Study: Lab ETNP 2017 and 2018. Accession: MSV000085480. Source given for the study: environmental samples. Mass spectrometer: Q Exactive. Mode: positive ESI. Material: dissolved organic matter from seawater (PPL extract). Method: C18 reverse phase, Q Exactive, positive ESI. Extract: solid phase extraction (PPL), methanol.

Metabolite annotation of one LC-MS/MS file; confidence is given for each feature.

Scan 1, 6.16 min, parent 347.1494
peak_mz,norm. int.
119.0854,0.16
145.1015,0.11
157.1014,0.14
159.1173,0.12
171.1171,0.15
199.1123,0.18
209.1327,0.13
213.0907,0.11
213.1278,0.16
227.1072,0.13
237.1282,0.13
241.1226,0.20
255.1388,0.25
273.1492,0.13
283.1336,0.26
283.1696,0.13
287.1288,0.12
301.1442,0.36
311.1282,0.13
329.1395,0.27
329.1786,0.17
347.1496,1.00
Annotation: Ion formula C19H23O6+; adduct and structure open. Confidence 1.00.
Peaks: 119.0854: C9H11+; 145.1015: C11H13+; 157.1014: C12H13+; 159.1173: C12H15+; 171.1171: C13H15+; 199.1123: C14H15O+; 209.1327: C16H17+; 213.0907: C14H13O2+; 213.1278: C15H17O+; 227.1072: C15H15O2+; 237.1282: C17H17O+; 241.1226: C16H17O2+; 255.1388: C17H19O2+ (loss of C2H4O4); 273.1492: C17H21O3+ (loss of C2H2O3); 283.1336: C18H19O3+ (loss of CH2O2 + H2O); 287.1288: C17H19O4+ (loss of C2H4O2); 301.1442: C18H21O4+ (loss of CH2O2); 311.1282: C19H19O4+ (loss of 2 H2O); 329.1395: C19H21O5+ (loss of H2O); 347.1496: C19H23O6+ precursor

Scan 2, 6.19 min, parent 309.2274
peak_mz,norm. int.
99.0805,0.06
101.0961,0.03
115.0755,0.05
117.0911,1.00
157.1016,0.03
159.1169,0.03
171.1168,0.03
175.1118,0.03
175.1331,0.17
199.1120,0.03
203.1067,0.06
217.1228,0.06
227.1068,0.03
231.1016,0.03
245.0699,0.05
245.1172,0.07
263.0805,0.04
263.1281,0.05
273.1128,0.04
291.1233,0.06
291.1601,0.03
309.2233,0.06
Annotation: Ion C15H33O6+, likely [M+H]+ of C15H32O6; structure open. Confidence 0.98.
Peaks: 99.0805: C6H11O+; 115.0755: C6H11O2+; 117.0911: C6H13O2+; 175.1331: C9H19O3+

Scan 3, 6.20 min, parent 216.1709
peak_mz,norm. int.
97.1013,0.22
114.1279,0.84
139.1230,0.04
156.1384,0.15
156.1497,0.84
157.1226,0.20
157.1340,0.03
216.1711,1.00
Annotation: Ion C10H22N3O2+, likely [M+H]+ of C10H21N3O2; structure open. Confidence 0.99.
Peaks: 97.1013: C7H13+; 114.1279: C7H16N+; 139.1230: C8H15N2+ (loss of C2H7NO2); 156.1384: C9H18NO+ (loss of CH4N2O); 156.1497: C8H18N3+ (loss of C2H4O2); 157.1226: C9H17O2+ (loss of CH5N3); 216.1711: C10H22N3O2+ precursor

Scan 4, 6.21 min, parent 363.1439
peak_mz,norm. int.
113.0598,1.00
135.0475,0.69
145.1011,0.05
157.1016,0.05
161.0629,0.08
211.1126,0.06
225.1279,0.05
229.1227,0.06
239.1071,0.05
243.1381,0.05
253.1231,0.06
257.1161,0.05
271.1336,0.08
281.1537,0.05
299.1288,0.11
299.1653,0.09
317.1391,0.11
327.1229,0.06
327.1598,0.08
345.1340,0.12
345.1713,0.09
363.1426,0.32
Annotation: Ion formula C19H23O7+; adduct and structure open. Confidence 0.99.
Peaks: 113.0598: C6H9O2+; 145.1011: C11H13+; 157.1016: C12H13+; 211.1126: C15H15O+; 225.1279: C16H17O+; 229.1227: C15H17O2+; 239.1071: C16H15O2+; 243.1381: C16H19O2+; 253.1231: C17H17O2+; 271.1336: C17H19O3+ (loss of C2H4O4); 299.1288: C18H19O4+ (loss of CH2O2 + H2O); 317.1391: C18H21O5+ (loss of CH2O2); 327.1229: C19H19O5+ (loss of 2 H2O); 345.1340: C19H21O6+ (loss of H2O); 363.1426: C19H23O7+ precursor

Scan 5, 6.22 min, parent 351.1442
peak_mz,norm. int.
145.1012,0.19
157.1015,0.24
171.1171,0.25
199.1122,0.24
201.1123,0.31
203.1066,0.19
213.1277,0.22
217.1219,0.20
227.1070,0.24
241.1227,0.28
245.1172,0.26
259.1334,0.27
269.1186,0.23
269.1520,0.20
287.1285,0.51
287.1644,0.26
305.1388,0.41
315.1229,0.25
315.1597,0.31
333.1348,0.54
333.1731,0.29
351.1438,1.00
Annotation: Ion formula C18H23O7+; adduct and structure open. Confidence 1.00.
Peaks: 145.1012: C11H13+; 157.1015: C12H13+; 171.1171: C13H15+; 199.1122: C14H15O+; 201.1123: C10H17O4+; 203.1066: C13H15O2+; 213.1277: C15H17O+; 217.1219: C14H17O2+; 227.1070: C15H15O2+; 241.1227: C16H17O2+; 245.1172: C15H17O3+; 259.1334: C16H19O3+ (loss of C2H4O4); 287.1285: C17H19O4+ (loss of CH2O2 + H2O); 305.1388: C17H21O5+ (loss of CH2O2); 315.1229: C18H19O5+ (loss of 2 H2O); 333.1348: C18H21O6+ (loss of H2O); 351.1438: C18H23O7+ precursor

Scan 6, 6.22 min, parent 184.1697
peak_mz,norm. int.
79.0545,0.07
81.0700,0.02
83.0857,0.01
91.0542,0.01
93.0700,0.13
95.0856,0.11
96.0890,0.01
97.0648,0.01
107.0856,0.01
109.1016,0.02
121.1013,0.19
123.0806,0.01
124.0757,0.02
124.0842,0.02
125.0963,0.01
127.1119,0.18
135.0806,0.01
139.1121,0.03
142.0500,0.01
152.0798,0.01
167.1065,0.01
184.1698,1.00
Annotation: Ion formula C11H22NO+; adduct and structure open. Confidence 0.94.
Peaks: 79.0545: C6H7+; 81.0700: C6H9+; 83.0857: C6H11+; 91.0542: C7H7+ (loss of C4H15NO); 93.0700: C7H9+ (loss of C4H13NO); 95.0856: C7H11+ (loss of C4H11NO); 97.0648: C6H9O+ (loss of C5H13N); 107.0856: C8H11+ (loss of C3H11NO); 109.1016: C8H13+ (loss of C3H9NO); 121.1013: C9H13+ (loss of C2H9NO); 125.0963: C8H13O+ (loss of C3H9N); 127.1119: C8H15O+ (loss of C3H7N); 139.1121: C9H15O+ (loss of C2H7N); 184.1698: C11H22NO+ precursor

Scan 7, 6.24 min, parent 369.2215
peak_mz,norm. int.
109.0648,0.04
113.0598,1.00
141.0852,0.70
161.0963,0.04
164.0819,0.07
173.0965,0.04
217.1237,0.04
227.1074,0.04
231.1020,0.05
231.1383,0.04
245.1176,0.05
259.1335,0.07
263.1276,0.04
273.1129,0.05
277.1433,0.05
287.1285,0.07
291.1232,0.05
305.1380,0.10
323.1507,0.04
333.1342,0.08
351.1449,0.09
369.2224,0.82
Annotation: Unknown.

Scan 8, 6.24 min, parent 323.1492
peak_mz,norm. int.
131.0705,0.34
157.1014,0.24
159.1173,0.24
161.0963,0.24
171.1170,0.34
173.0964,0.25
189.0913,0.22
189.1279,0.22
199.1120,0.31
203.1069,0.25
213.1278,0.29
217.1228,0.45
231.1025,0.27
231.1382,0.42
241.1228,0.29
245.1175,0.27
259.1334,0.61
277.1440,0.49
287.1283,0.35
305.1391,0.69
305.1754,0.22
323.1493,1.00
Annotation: Ion C17H23O6+, likely [M+H]+ of C17H22O6; structure open. Confidence 0.90.
Peaks: 131.0705: C6H11O3+; 157.1014: C12H13+; 159.1173: C12H15+; 161.0963: C11H13O+; 171.1170: C13H15+; 173.0964: C12H13O+; 189.0913: C12H13O2+; 189.1279: C13H17O+; 199.1120: C14H15O+; 203.1069: C13H15O2+; 213.1278: C15H17O+; 217.1228: C14H17O2+; 231.1025: C14H15O3+ (loss of C3H8O3); 231.1382: C15H19O2+ (loss of C2H4O4); 241.1228: C16H17O2+ (loss of CH6O4); 245.1175: C15H17O3+ (loss of C2H6O3); 259.1334: C16H19O3+ (loss of CH2O2 + H2O); 277.1440: C16H21O4+ (loss of CH2O2); 287.1283: C17H19O4+ (loss of 2 H2O); 305.1391: C17H21O5+ (loss of H2O); 323.1493: C17H23O6+ precursor

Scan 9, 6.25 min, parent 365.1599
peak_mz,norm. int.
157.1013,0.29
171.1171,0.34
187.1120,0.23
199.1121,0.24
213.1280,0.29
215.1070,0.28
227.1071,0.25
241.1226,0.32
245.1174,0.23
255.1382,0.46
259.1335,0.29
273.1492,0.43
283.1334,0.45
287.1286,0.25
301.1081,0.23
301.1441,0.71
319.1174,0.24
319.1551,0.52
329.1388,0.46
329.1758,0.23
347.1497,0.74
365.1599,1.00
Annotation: Ion C19H25O7+, likely [M+H]+ of C19H24O7; structure open. Confidence 0.90.
Peaks: 157.1013: C12H13+; 171.1171: C13H15+; 187.1120: C13H15O+; 199.1121: C14H15O+; 213.1280: C15H17O+; 215.1070: C14H15O2+; 227.1071: C15H15O2+; 241.1226: C16H17O2+; 245.1174: C15H17O3+; 255.1382: C17H19O2+; 259.1335: C16H19O3+; 273.1492: C17H21O3+ (loss of C2H4O4); 283.1334: C18H19O3+ (loss of CH6O4); 287.1286: C17H19O4+ (loss of C2H6O3); 301.1081: C17H17O5+ (loss of C2H8O2); 301.1441: C18H21O4+ (loss of CH2O2 + H2O); 319.1174: C17H19O6+ (loss of C2H6O); 319.1551: C18H23O5+ (loss of CH2O2); 329.1388: C19H21O5+ (loss of 2 H2O); 347.1497: C19H23O6+ (loss of H2O); 365.1599: C19H25O7+ precursor

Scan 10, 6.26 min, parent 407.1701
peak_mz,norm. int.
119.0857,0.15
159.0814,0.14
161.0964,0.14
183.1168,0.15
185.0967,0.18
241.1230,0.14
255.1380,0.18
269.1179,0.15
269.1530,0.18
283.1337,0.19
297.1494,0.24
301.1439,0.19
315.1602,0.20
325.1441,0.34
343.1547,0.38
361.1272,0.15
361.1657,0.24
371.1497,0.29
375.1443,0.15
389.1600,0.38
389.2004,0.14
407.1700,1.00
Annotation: Ion C21H27O8+, likely [M+H]+ of C21H26O8; structure open. Confidence 0.91.
Peaks: 119.0857: C9H11+; 159.0814: C11H11O+; 161.0964: C11H13O+; 183.1168: C14H15+; 185.0967: C13H13O+; 241.1230: C16H17O2+; 255.1380: C17H19O2+; 269.1179: C17H17O3+; 269.1530: C18H21O2+; 283.1337: C18H19O3+; 297.1494: C19H21O3+; 301.1439: C18H21O4+; 315.1602: C19H23O4+ (loss of C2H4O4); 325.1441: C20H21O4+ (loss of CH6O4); 343.1547: C20H23O5+ (loss of CH2O2 + H2O); 361.1657: C20H25O6+ (loss of CH2O2); 371.1497: C21H23O6+ (loss of 2 H2O); 375.1443: C20H23O7+ (loss of CH4O); 389.1600: C21H25O7+ (loss of H2O); 407.1700: C21H27O8+ precursor

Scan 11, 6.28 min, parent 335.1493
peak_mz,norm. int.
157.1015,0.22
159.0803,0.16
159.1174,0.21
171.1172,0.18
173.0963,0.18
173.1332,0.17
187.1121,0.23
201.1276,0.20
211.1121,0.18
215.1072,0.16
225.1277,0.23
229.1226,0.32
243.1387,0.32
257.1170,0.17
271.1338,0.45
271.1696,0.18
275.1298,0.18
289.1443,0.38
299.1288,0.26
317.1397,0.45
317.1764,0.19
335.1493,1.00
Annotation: Ion formula C18H23O6+; adduct and structure open. Confidence 1.00.
Peaks: 157.1015: C12H13+; 159.0803: C11H11O+; 159.1174: C12H15+; 171.1172: C13H15+; 173.0963: C12H13O+; 173.1332: C13H17+; 187.1121: C13H15O+; 201.1276: C14H17O+; 211.1121: C15H15O+; 215.1072: C14H15O2+; 225.1277: C16H17O+; 229.1226: C15H17O2+; 243.1387: C16H19O2+ (loss of C2H4O4); 257.1170: C16H17O3+ (loss of C2H6O3); 271.1338: C17H19O3+ (loss of CH2O2 + H2O); 289.1443: C17H21O4+ (loss of CH2O2); 299.1288: C18H19O4+ (loss of 2 H2O); 317.1397: C18H21O5+ (loss of H2O); 335.1493: C18H23O6+ precursor

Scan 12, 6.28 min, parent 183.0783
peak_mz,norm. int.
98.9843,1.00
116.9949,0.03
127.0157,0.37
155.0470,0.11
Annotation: [M+H]+ of C6H15O4P: Triethyl phosphate, CCOP(=O)(OCC)OCC. Confidence 0.98.
Candidates for C6H15O4P [M+H]+, with the chance of each: Triethyl phosphate, CCOP(=O)(OCC)OCC, p=0.98; not listed, p=0.02
Peaks: 98.9843: H4O4P+ (loss of C6H12); 127.0157: C2H8O4P+ (loss of C4H8); 155.0470: C4H12O4P+ (loss of C2H4)

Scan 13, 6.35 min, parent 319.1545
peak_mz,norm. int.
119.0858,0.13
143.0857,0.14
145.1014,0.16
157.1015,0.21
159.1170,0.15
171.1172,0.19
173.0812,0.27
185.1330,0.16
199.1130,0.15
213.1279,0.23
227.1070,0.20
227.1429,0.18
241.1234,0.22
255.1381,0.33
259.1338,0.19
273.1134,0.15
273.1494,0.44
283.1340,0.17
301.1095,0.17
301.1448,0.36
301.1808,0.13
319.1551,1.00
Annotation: Ion formula C18H23O5+; adduct and structure open. Confidence 1.00.
Peaks: 119.0858: C9H11+; 143.0857: C11H11+; 145.1014: C11H13+; 157.1015: C12H13+; 159.1170: C12H15+; 171.1172: C13H15+; 173.0812: C8H13O4+; 185.1330: C14H17+; 199.1130: C14H15O+; 213.1279: C15H17O+; 227.1070: C15H15O2+ (loss of C3H8O3); 227.1429: C16H19O+ (loss of C2H4O4); 241.1234: C16H17O2+ (loss of C2H6O3); 255.1381: C17H19O2+ (loss of CH2O2 + H2O); 259.1338: C16H19O3+ (loss of C2H4O2); 273.1134: C16H17O4+ (loss of C2H6O); 273.1494: C17H21O3+ (loss of CH2O2); 283.1340: C18H19O3+ (loss of 2 H2O); 301.1448: C18H21O4+ (loss of H2O); 319.1551: C18H23O5+ precursor

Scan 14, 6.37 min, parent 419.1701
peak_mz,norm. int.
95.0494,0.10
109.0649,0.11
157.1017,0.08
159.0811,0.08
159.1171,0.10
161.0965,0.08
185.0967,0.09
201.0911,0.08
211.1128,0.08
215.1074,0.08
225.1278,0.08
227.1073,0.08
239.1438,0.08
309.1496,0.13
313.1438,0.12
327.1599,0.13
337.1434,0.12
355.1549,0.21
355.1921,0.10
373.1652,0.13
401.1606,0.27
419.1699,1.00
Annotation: Ion formula C22H27O8+; adduct and structure open. Confidence 0.99.
Peaks: 95.0494: C6H7O+; 109.0649: C7H9O+; 157.1017: C12H13+; 159.0811: C11H11O+; 159.1171: C12H15+; 161.0965: C11H13O+; 185.0967: C13H13O+; 201.0911: C13H13O2+; 211.1128: C15H15O+; 215.1074: C14H15O2+; 225.1278: C16H17O+; 227.1073: C15H15O2+; 239.1438: C17H19O+; 309.1496: C20H21O3+; 313.1438: C19H21O4+; 327.1599: C20H23O4+ (loss of C2H4O4); 337.1434: C21H21O4+ (loss of CH6O4); 355.1549: C21H23O5+ (loss of CH2O2 + H2O); 373.1652: C21H25O6+ (loss of CH2O2); 401.1606: C22H25O7+ (loss of H2O); 419.1699: C22H27O8+ precursor

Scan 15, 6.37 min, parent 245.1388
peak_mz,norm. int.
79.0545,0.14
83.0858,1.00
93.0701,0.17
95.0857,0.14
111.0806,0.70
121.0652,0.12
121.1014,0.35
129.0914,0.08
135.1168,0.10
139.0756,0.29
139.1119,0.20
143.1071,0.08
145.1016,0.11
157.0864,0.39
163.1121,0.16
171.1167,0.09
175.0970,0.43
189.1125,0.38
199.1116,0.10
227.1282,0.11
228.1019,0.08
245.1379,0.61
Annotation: Ion C12H21O5+, likely [M+H]+ of C12H20O5; structure open. Confidence 0.84.
Peaks: 79.0545: C6H7+; 83.0858: C6H11+; 93.0701: C7H9+; 95.0857: C7H11+; 111.0806: C7H11O+; 121.0652: C8H9O+; 121.1014: C9H13+; 129.0914: C7H13O2+; 135.1168: C10H15+; 139.0756: C8H11O2+; 139.1119: C9H15O+; 143.1071: C8H15O2+; 145.1016: C11H13+; 157.0864: C8H13O3+ (loss of C4H8O2); 163.1121: C11H15O+ (loss of CH6O4); 175.0970: C8H15O4+ (loss of C4H6O); 189.1125: C9H17O4+ (loss of C3H4O); 227.1282: C12H19O4+ (loss of H2O); 245.1379: C12H21O5+ precursor

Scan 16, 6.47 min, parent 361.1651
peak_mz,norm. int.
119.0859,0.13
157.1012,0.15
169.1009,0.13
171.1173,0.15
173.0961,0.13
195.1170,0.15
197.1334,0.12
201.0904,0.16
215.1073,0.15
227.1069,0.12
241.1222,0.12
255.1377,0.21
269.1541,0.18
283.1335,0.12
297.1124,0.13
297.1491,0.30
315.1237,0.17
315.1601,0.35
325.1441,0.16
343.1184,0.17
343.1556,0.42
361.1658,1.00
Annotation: Ion formula C20H25O6+; adduct and structure open. Confidence 1.00.
Peaks: 119.0859: C9H11+; 157.1012: C12H13+; 169.1009: C13H13+; 171.1173: C13H15+; 173.0961: C12H13O+; 195.1170: C15H15+; 197.1334: C15H17+; 201.0904: C13H13O2+; 215.1073: C14H15O2+; 227.1069: C15H15O2+; 241.1222: C16H17O2+; 255.1377: C17H19O2+; 269.1541: C18H21O2+ (loss of C2H4O4); 283.1335: C18H19O3+ (loss of C2H6O3); 297.1124: C18H17O4+ (loss of C2H8O2); 297.1491: C19H21O3+ (loss of CH2O2 + H2O); 315.1237: C18H19O5+ (loss of C2H6O); 315.1601: C19H23O4+ (loss of CH2O2); 325.1441: C20H21O4+ (loss of 2 H2O); 343.1556: C20H23O5+ (loss of H2O); 361.1658: C20H25O6+ precursor

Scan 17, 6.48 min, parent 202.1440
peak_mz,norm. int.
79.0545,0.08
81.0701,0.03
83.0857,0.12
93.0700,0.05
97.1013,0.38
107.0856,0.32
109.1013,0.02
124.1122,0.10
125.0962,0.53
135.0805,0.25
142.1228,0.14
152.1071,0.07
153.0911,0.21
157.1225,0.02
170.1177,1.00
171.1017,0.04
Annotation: Ion formula C10H20NO3+; adduct and structure open. Likely class: Fatty Acyls. Confidence 1.00.
Peaks: 79.0545: C6H7+; 83.0857: C6H11+; 93.0700: C7H9+; 97.1013: C7H13+; 107.0856: C8H11+ (loss of C2H9NO3); 124.1122: C8H14N+ (loss of C2H6O3); 125.0962: C8H13O+ (loss of C2H7NO2); 135.0805: C9H11O+ (loss of CH9NO2); 142.1228: C8H16NO+ (loss of C2H4O2); 152.1071: C9H14NO+ (loss of CH6O2); 153.0911: C9H13O2+ (loss of CH7NO); 170.1177: C9H16NO2+ (loss of CH4O)

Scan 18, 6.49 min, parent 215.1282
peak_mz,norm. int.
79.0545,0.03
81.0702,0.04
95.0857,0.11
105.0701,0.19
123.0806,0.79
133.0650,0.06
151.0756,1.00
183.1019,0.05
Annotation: Ion C11H19O4+, likely [M+H]+ of C11H18O4; structure open. Confidence 0.94.
Candidates for C11H18O4 [M+H]+, with the chance of each: COC(=O)CCC=CCCCC(=O)OC (in silico), p=0.11; dimethyl 2-(4-methylpent-4-enyl)propanedioate, C=C(C)CCCC(C(=O)OC)C(=O)OC, p=0.09; dimethyl (Z)-3-methyloct-2-enedioate, COC(=O)C=C(C)CCCCC(=O)OC, p=0.04; not listed, p=0.76
Peaks: 95.0857: C7H11+; 105.0701: C8H9+; 123.0806: C8H11O+ (loss of C3H8O3); 133.0650: C9H9O+ (loss of C2H10O3); 151.0756: C9H11O2+ (loss of C2H8O2); 183.1019: C10H15O3+ (loss of CH4O)

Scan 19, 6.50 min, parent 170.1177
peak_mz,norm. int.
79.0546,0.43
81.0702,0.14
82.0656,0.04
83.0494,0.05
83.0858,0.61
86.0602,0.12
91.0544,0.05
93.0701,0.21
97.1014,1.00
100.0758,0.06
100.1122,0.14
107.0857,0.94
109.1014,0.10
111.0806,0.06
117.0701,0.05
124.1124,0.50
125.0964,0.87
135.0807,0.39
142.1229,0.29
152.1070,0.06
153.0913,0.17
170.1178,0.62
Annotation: Ion formula C9H16NO2+; adduct and structure open. Possibly formed in the source. Confidence 1.00. Possibly an in-source product of 17.
Peaks: 79.0546: C6H7+ (loss of C3H9NO2); 81.0702: C6H9+ (loss of C3H7NO2); 83.0494: C5H7O+ (loss of C4H9NO); 83.0858: C6H11+ (loss of C3H5NO2); 86.0602: C4H8NO+ (loss of C5H8O); 91.0544: C7H7+ (loss of C2H9NO2); 93.0701: C7H9+ (loss of C2H7NO2); 97.1014: C7H13+ (loss of C2H3NO2); 100.0758: C5H10NO+ (loss of C4H6O); 100.1122: C6H14N+ (loss of C3H2O2); 107.0857: C8H11+ (loss of CH5NO2); 109.1014: C8H13+ (loss of CH3NO2); 111.0806: C7H11O+ (loss of C2H5NO); 117.0701: C9H9+ (loss of 2 H2O + NH3); 124.1124: C8H14N+ (loss of CH2O2); 125.0964: C8H13O+ (loss of CH3NO); 135.0807: C9H11O+ (loss of H2O + NH3); 142.1229: C8H16NO+ (loss of CO); 152.1070: C9H14NO+ (loss of H2O); 153.0913: C9H13O2+ (loss of NH3); 170.1178: C9H16NO2+ precursor

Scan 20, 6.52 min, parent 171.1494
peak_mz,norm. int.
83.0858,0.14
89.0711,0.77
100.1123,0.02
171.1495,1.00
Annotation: Ion C9H19N2O+, likely [M+H]+ of C9H18N2O; structure open. Confidence 0.94.
Candidates for C9H18N2O [M+H]+, with the chance of each: 2-amino-N-cyclohexylpropanamide, CC(N)C(=O)NC1CCCCC1, p=0.08; 2-(methylamino)-N-(1-methylcyclopentyl)acetamide, CNCC(=O)NC1(C)CCCC1, p=0.04; 1-Cyclohexyl-3-ethylurea, CCNC(=O)NC1CCCCC1, p=0.04; not listed, p=0.84
Peaks: 83.0858: C6H11+ (loss of C3H8N2O); 89.0711: C3H9N2O+ (loss of C6H10); 171.1495: C9H19N2O+ precursor

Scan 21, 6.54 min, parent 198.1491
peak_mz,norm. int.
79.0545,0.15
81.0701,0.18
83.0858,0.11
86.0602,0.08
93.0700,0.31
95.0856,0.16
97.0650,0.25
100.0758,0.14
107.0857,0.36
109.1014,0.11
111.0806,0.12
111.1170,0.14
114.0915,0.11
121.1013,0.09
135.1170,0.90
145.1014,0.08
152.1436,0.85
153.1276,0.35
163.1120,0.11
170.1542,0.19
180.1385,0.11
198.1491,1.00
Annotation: Ion formula C11H20NO2+; adduct and structure open. Confidence 1.00.
Peaks: 79.0545: C6H7+; 81.0701: C6H9+; 83.0858: C6H11+; 86.0602: C4H8NO+; 93.0700: C7H9+; 95.0856: C7H11+; 97.0650: C6H9O+; 100.0758: C5H10NO+ (loss of C6H10O); 107.0857: C8H11+ (loss of C3H9NO2); 109.1014: C8H13+ (loss of C3H7NO2); 111.0806: C7H11O+ (loss of C4H9NO); 111.1170: C8H15+ (loss of C3H5NO2); 114.0915: C6H12NO+ (loss of C5H8O); 121.1013: C9H13+ (loss of C2H7NO2); 135.1170: C10H15+ (loss of CH5NO2); 145.1014: C11H13+ (loss of 2 H2O + NH3); 152.1436: C10H18N+ (loss of CH2O2); 153.1276: C10H17O+ (loss of CH3NO); 163.1120: C11H15O+ (loss of H2O + NH3); 170.1542: C10H20NO+ (loss of CO); 180.1385: C11H18NO+ (loss of H2O); 198.1491: C11H20NO2+ precursor

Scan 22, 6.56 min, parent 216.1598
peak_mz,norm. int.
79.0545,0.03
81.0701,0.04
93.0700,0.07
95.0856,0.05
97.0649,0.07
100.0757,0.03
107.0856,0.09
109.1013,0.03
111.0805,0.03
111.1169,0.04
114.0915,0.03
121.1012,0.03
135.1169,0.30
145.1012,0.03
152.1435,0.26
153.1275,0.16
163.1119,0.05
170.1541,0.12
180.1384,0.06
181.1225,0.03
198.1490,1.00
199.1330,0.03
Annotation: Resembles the [M+H]+ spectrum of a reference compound (CCCC(C)CC(CN)CC(=O)O, m/z 188.1645); the precursor differs by +CO. Likely C11H21NO3, observed as [M+H]+. The link is tentative.
Peaks: 79.0545: C6H7+; 81.0701: C6H9+; 93.0700: C7H9+; 95.0856: C7H11+; 97.0649: C6H9O+; 100.0757: C5H10NO+; 107.0856: C8H11+; 109.1013: C8H13+; 111.0805: C7H11O+; 111.1169: C8H15+; 135.1169: C10H15+ (loss of CH7NO3); 152.1435: C10H18N+ (loss of CH2O2 + H2O); 153.1275: C10H17O+ (loss of CH5NO2); 163.1119: C11H15O+ (loss of 2 H2O + NH3); 170.1541: C10H20NO+ (loss of CH2O2); 180.1384: C11H18NO+ (loss of 2 H2O); 181.1225: C11H17O2+ (loss of H2O + NH3); 198.1490: C11H20NO2+ (loss of H2O); 199.1330: C11H19O3+ (loss of NH3)

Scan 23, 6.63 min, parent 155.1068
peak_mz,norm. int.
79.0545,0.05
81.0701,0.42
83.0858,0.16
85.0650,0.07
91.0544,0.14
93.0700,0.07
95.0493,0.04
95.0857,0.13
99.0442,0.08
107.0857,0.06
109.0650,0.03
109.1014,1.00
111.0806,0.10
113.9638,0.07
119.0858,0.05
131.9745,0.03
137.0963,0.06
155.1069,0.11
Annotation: Ion C9H15O2+, likely [M+H]+ of C9H14O2; structure open. Confidence 0.91.
Peaks: 79.0545: C6H7+ (loss of C3H8O2); 81.0701: C6H9+ (loss of C3H6O2); 83.0858: C6H11+ (loss of C3H4O2); 85.0650: C5H9O+ (loss of C4H6O); 91.0544: C7H7+ (loss of C2H8O2); 93.0700: C7H9+ (loss of C2H6O2); 95.0857: C7H11+ (loss of C2H4O2); 99.0442: C5H7O2+ (loss of C4H8); 107.0857: C8H11+ (loss of CH4O2); 109.1014: C8H13+ (loss of CH2O2); 111.0806: C7H11O+ (loss of C2H4O); 119.0858: C9H11+ (loss of 2 H2O); 137.0963: C9H13O+ (loss of H2O); 155.1069: C9H15O2+ precursor

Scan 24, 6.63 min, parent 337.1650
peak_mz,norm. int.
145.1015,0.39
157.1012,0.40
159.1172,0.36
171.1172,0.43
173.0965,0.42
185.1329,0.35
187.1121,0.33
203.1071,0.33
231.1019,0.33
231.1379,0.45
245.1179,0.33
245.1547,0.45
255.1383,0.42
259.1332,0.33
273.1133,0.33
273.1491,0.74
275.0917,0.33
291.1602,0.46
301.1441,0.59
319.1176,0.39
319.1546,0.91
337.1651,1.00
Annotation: Ion C18H25O6+, likely [M+H]+ of C18H24O6; structure open. Confidence 0.95.
Peaks: 145.1015: C11H13+; 157.1012: C12H13+; 159.1172: C12H15+; 171.1172: C13H15+; 173.0965: C12H13O+; 185.1329: C14H17+; 187.1121: C13H15O+; 203.1071: C13H15O2+; 231.1019: C14H15O3+; 231.1379: C15H19O2+; 245.1179: C15H17O3+ (loss of C3H8O3); 245.1547: C16H21O2+ (loss of C2H4O4); 255.1383: C17H19O2+ (loss of CH6O4); 259.1332: C16H19O3+ (loss of C2H6O3); 273.1133: C16H17O4+ (loss of C2H8O2); 273.1491: C17H21O3+ (loss of CH2O2 + H2O); 275.0917: C15H15O5+ (loss of C3H10O); 291.1602: C17H23O4+ (loss of CH2O2); 301.1441: C18H21O4+ (loss of 2 H2O); 319.1546: C18H23O5+ (loss of H2O); 337.1651: C18H25O6+ precursor

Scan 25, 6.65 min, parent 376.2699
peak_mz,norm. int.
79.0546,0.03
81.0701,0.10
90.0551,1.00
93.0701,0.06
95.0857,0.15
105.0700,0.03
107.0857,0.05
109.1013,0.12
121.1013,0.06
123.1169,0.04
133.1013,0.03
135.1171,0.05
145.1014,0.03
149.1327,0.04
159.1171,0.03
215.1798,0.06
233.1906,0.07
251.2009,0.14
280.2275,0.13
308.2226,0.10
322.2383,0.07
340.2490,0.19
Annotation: Ion C19H38NO6+, likely [M+H]+ of C19H37NO6; structure open. Likely class: Carboxylic acids and derivatives. Confidence 0.99.
Peaks: 81.0701: C6H9+; 90.0551: C3H8NO2+; 93.0701: C7H9+; 95.0857: C7H11+; 107.0857: C8H11+; 109.1013: C8H13+; 121.1013: C9H13+; 135.1171: C10H15+; 149.1327: C11H17+; 215.1798: C16H23+; 233.1906: C16H25O+; 251.2009: C16H27O2+; 280.2275: C17H30NO2+ (loss of C2H8O4); 308.2226: C18H30NO3+ (loss of CH8O3); 322.2383: C19H32NO3+ (loss of 3 H2O); 340.2490: C19H34NO4+ (loss of 2 H2O)
